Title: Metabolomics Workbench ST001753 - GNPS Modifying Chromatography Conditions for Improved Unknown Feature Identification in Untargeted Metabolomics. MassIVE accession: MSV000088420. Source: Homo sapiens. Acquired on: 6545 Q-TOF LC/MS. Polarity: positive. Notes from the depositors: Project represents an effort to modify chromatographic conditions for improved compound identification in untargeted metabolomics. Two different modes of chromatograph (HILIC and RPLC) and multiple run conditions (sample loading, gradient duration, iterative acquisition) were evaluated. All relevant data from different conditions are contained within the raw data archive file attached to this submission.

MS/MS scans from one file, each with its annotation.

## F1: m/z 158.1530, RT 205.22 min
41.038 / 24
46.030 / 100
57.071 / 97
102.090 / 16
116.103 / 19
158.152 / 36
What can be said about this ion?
Assigned ions: 57.071 C4H9+, 46.030 CH4NO+, 41.038 C3H5+. Likely formula C9H19NO ([M+H]+, ion C9H20NO+). Class: Carboxylic acids and derivatives.

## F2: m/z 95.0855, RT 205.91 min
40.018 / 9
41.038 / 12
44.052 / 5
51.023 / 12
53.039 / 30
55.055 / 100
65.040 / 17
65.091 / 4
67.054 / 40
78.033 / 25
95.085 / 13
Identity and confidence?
The ion is C7H11+.

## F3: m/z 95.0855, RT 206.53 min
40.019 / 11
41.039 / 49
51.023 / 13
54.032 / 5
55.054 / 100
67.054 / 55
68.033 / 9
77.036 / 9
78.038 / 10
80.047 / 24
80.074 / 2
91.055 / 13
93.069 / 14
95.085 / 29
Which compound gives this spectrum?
The ion is C7H11+.

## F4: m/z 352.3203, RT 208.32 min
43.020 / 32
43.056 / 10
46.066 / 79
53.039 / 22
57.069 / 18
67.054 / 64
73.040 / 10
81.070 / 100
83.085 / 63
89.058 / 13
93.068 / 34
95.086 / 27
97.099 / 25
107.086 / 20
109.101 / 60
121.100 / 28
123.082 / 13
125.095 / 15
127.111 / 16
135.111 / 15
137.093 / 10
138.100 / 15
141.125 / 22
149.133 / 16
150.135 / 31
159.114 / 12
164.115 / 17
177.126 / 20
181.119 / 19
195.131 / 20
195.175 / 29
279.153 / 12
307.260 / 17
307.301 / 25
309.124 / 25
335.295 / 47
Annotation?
Likely formula C22H41NO2 ([M+H]+, ion C22H42NO2+).
